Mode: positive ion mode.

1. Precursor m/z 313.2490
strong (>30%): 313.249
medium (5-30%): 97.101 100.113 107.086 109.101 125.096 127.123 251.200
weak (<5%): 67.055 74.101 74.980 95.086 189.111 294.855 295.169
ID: Best ion formula, uncertain: C17H33N2O3+. Retention time: 249 s.
Peaks:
- 313.249 C17H33N2O3+ precursor
- 251.200 C16H27O2+ (CH6N2O lost)
- 127.123 C7H15N2+
- 125.096 C8H13O+
- 109.101 C8H13+
- 107.086 C8H11+
- 100.113 C6H14N+
- 97.101 C7H13+
- 95.086 C7H11+
- 67.055 C5H7+

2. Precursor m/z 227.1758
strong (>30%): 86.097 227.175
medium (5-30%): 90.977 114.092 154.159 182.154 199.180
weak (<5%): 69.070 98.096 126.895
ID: Composition C12H23N2O2+; not identified further. Class: Carboxylic acids and derivatives. Retention time: 206 s.
Peaks:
- 227.175 C12H23N2O2+ precursor
- 199.180 C11H23N2O+ (CO lost)
- 182.154 C11H20NO+ (CH3NO lost)
- 154.159 C10H20N+ (C2H3NO2 lost)
- 114.092 C6H12NO+
- 86.097 C5H12N+
- 69.070 C5H9+

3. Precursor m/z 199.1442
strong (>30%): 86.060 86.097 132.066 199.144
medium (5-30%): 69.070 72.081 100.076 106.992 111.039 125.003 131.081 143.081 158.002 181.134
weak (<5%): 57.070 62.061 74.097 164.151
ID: Composition C10H19N2O2+; not identified further. Retention time: 244 s.
Peaks:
- 199.144 C10H19N2O2+ precursor
- 181.134 C10H17N2O+ (H2O lost)
- 143.081 C6H11N2O2+ (C4H8 lost)
- 131.081 C5H11N2O2+ (C5H8 lost)
- 100.076 C5H10NO+ (C5H9NO lost)
- 86.097 C5H12N+
- 86.060 C4H8NO+
- 74.097 C4H12N+
- 72.081 C4H10N+
- 69.070 C5H9+

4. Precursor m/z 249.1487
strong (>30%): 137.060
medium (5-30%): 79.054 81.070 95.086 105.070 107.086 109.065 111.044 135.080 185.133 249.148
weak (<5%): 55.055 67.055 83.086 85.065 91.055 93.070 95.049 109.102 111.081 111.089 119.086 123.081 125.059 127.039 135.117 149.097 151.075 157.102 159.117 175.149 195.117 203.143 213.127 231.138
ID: Composition C15H21O3+; not identified further. Retention time: 259 s.
Peaks:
- 249.148 C15H21O3+ precursor
- 231.138 C15H19O2+ (H2O lost)
- 185.133 C14H17+ (CH2O2 + H2O lost)
- 151.075 C9H11O2+ (C6H10O lost)
- 137.060 C8H9O2+
- 135.080 C9H11O+
- 119.086 C9H11+
- 111.044 C6H7O2+
- 109.065 C7H9O+
- 107.086 C8H11+
- 105.070 C8H9+
- 95.086 C7H11+
- 93.070 C7H9+
- 91.055 C7H7+
- 81.070 C6H9+
- 79.054 C6H7+

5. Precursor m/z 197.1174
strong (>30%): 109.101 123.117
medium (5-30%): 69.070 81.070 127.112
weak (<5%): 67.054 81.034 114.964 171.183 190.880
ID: Composition C11H17O3+; not identified further. Retention time: 263 s.
Peaks:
- 127.112 C8H15O+ (C3H2O2 lost)
- 123.117 C9H15+ (C2H2O3 lost)
- 109.101 C8H13+ (C3H4O3 lost)
- 81.070 C6H9+
- 69.070 C5H9+

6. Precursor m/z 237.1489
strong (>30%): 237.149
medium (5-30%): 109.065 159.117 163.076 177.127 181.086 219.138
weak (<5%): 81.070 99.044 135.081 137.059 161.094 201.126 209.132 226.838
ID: Composition C14H21O3+; not identified further. Retention time: 236 s.
Peaks:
- 237.149 C14H21O3+ precursor
- 219.138 C14H19O2+ (H2O lost)
- 181.086 C10H13O3+ (C4H8 lost)
- 177.127 C12H17O+ (C2H4O2 lost)
- 163.076 C10H11O2+ (C4H10O lost)
- 159.117 C12H15+ (C2H6O3 lost)
- 135.081 C9H11O+
- 109.065 C7H9O+
- 99.044 C5H7O2+
- 81.070 C6H9+

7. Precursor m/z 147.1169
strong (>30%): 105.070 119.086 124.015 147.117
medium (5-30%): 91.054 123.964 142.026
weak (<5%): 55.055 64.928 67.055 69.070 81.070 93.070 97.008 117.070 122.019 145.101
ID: Composition C11H15+; not identified further. Retention time: 266 s.
Peaks:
- 147.117 C11H15+ precursor
- 119.086 C9H11+ (C2H4 lost)
- 105.070 C8H9+ (C3H6 lost)
- 91.054 C7H7+ (C4H8 lost)
- 55.055 C4H7+ (C7H8 lost)

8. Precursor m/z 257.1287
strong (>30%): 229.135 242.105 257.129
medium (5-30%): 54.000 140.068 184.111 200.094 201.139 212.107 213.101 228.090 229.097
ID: Composition C15H17N2O2+; not identified further. Retention time: 257 s.
Peaks:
- 257.129 C15H17N2O2+ precursor
- 242.105 C14H14N2O2+•
- 229.135 C14H17N2O+ (CO lost)
- 229.097 C13H13N2O2+ (C2H4 lost)
- 228.090 C13H12N2O2+•
- 212.107 C14H14NO+ (CH3NO lost)
- 201.139 C13H17N2+ (C2O2 lost)
- 200.094 C12H12N2O+•
- 184.111 C13H14N+ (C2H3NO2 lost)

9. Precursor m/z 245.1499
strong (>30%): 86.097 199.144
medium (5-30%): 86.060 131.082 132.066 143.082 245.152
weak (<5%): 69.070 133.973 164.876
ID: C11H21N2O4+; most likely C11H20N2O4 as [M+H]+. No structure assigned. Class: Carboxylic acids and derivatives. Retention time: 242 s.
Peaks:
- 245.152 C11H21N2O4+ precursor
- 199.144 C10H19N2O2+ (CH2O2 lost)
- 143.082 C6H11N2O2+
- 132.066 C5H10NO3+
- 131.082 C5H11N2O2+
- 86.097 C5H12N+
- 86.060 C4H8NO+
- 69.070 C5H9+

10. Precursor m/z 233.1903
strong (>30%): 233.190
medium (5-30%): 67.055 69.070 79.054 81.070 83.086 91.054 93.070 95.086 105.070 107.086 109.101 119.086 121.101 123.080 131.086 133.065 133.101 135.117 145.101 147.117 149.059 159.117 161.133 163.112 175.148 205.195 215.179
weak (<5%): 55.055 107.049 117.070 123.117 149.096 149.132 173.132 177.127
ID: Composition C16H25O+; not identified further. Retention time: 274 s.
Peaks:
- 233.190 C16H25O+ precursor
- 215.179 C16H23+ (H2O lost)
- 205.195 C15H25+ (CO lost)
- 177.127 C12H17O+ (C4H8 lost)
- 175.148 C13H19+ (C3H6O lost)
- 173.132 C13H17+ (C3H8O lost)
- 163.112 C11H15O+ (C5H10 lost)
- 161.133 C12H17+ (C4H8O lost)
- 159.117 C12H15+ (C4H10O lost)
- 149.132 C11H17+ (C5H8O lost)
- 149.096 C10H13O+ (C6H12 lost)
- 147.117 C11H15+ (C5H10O lost)
- 145.101 C11H13+ (C5H12O lost)
- 135.117 C10H15+ (C6H10O lost)
- 133.101 C10H13+
- 133.065 C9H9O+
- 131.086 C10H11+
- 123.117 C9H15+
- 123.080 C8H11O+
- 121.101 C9H13+
- 119.086 C9H11+
- 117.070 C9H9+
- 109.101 C8H13+
- 107.086 C8H11+
- 107.049 C7H7O+
- 105.070 C8H9+
- 95.086 C7H11+
- 93.070 C7H9+
- 91.054 C7H7+
- 83.086 C6H11+
- 81.070 C6H9+
- 79.054 C6H7+
- 69.070 C5H9+
- 67.055 C5H7+
- 55.055 C4H7+

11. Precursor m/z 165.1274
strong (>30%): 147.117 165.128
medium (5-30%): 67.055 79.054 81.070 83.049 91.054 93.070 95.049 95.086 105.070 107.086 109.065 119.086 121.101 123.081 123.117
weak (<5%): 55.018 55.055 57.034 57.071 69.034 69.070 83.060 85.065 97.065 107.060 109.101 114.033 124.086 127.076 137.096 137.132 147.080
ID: Composition C11H17O+; not identified further. Class: Organooxygen compounds. Retention time: 266 s.
Peaks:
- 165.128 C11H17O+ precursor
- 147.117 C11H15+ (H2O lost)
- 137.096 C9H13O+ (C2H4 lost)
- 123.117 C9H15+ (C2H2O lost)
- 123.081 C8H11O+ (C3H6 lost)
- 121.101 C9H13+ (C2H4O lost)
- 119.086 C9H11+ (C2H6O lost)
- 109.101 C8H13+ (C3H4O lost)
- 109.065 C7H9O+ (C4H8 lost)
- 107.086 C8H11+ (C3H6O lost)
- 105.070 C8H9+ (C3H8O lost)
- 95.086 C7H11+ (C4H6O lost)
- 95.049 C6H7O+ (C5H10 lost)
- 93.070 C7H9+ (C4H8O lost)
- 91.054 C7H7+ (C4H10O lost)
- 83.049 C5H7O+ (C6H10 lost)
- 81.070 C6H9+ (C5H8O lost)
- 79.054 C6H7+ (C5H10O lost)
- 69.070 C5H9+ (C6H8O lost)
- 69.034 C4H5O+ (C7H12 lost)
- 67.055 C5H7+ (C6H10O lost)
- 57.034 C3H5O+
- 55.055 C4H7+

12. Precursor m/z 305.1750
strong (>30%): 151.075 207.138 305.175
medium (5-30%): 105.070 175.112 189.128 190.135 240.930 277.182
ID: Composition C18H25O4+; not identified further. Retention time: 239 s.
Peaks:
- 305.175 C18H25O4+ precursor
- 207.138 C13H19O2+ (C5H6O2 lost)
- 189.128 C13H17O+
- 175.112 C12H15O+
- 151.075 C9H11O2+
- 105.070 C8H9+

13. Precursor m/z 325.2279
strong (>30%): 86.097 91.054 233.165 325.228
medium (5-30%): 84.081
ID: Level 2: Denatonium | C21H29N2O | [M]+ | CC[N+](CC)(CC(=O)Nc1c(C)cccc1C)Cc1ccccc1. (Organic acids and derivatives / Carboxylic acids and derivatives). Retention time: 243 s.
Peaks:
- 325.228 C21H29N2O+ precursor
- 233.165 C14H21N2O+ (C7H8 lost)
- 91.054 C7H7+ benzyl/tropylium
- 86.097 C5H12N+
- 84.081 C5H10N+

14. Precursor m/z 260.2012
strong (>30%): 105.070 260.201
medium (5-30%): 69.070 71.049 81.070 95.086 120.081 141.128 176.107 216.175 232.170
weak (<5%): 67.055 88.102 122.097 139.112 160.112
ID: Composition C17H26NO+; not identified further. Retention time: 243 s.
Peaks:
- 260.201 C17H26NO+ precursor
- 232.170 C15H22NO+ (C2H4 lost)
- 216.175 C15H22N+ (C2H4O lost)
- 176.107 C11H14NO+ (C6H12 lost)
- 141.128 C9H17O+
- 139.112 C9H15O+
- 122.097 C8H12N+
- 120.081 C8H10N+
- 105.070 C8H9+
- 95.086 C7H11+
- 81.070 C6H9+
- 71.049 C4H7O+
- 69.070 C5H9+
- 67.055 C5H7+

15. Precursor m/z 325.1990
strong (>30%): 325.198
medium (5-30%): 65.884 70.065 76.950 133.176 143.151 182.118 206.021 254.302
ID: Unknown. Retention time: 227 s.

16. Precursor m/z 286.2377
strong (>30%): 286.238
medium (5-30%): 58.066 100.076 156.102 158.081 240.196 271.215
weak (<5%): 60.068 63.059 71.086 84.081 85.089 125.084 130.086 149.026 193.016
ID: Best ion formula, uncertain: C16H32NO3+. Retention time: 265 s.
Peaks:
- 286.238 C16H32NO3+ precursor
- 240.196 C14H26NO2+ (C2H6O lost)
- 158.081 C7H12NO3+
- 156.102 C8H14NO2+
- 130.086 C6H12NO2+
- 100.076 C5H10NO+
- 84.081 C5H10N+
- 71.086 C5H11+
- 58.066 C3H8N+

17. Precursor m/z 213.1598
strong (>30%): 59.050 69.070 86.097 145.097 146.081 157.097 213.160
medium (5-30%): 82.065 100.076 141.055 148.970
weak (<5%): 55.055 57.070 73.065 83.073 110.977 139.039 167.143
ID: Composition C11H21N2O2+; not identified further. Retention time: 270 s.
Peaks:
- 213.160 C11H21N2O2+ precursor
- 157.097 C7H13N2O2+ (C4H8 lost)
- 145.097 C6H13N2O2+ (C5H8 lost)
- 100.076 C5H10NO+
- 86.097 C5H12N+
- 82.065 C5H8N+
- 69.070 C5H9+
- 59.050 C3H7O+
- 57.070 C4H9+
- 55.055 C4H7+

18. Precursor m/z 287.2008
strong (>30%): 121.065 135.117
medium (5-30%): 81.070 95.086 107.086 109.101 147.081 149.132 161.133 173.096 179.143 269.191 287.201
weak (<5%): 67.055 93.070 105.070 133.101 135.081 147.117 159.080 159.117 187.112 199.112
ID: C19H27O2+; most likely C19H26O2 as [M+H]+. No structure assigned. Retention time: 275 s.
Structure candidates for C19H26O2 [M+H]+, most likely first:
- Boldenone, CC12C=CC(=O)C=C1CCC1C2CCC2(C)C(O)CCC12 0.12
- CC12CCCC1C1CCC3=CC(=O)C=CC3(CO)C1CC2 0.06
- CC12CCC3C(CCC4=CC(=O)C=CC43C)C1CC(O)C2 0.04
- CC12C=CC(=O)C=C1CCC1C3CCCC3(CO)CCC12 0.04
- something else 0.74
Peaks:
- 287.201 C19H27O2+ precursor
- 269.191 C19H25O+ (H2O lost)
- 187.112 C13H15O+
- 179.143 C12H19O+
- 173.096 C12H13O+
- 161.133 C12H17+
- 159.080 C11H11O+
- 149.132 C11H17+
- 147.117 C11H15+
- 147.081 C10H11O+
- 135.117 C10H15+
- 135.081 C9H11O+
- 121.065 C8H9O+
- 109.101 C8H13+
- 107.086 C8H11+
- 95.086 C7H11+
- 93.070 C7H9+
- 81.070 C6H9+

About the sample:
Source given for the study: environmental samples
Acquired on: Q Exactive
Sample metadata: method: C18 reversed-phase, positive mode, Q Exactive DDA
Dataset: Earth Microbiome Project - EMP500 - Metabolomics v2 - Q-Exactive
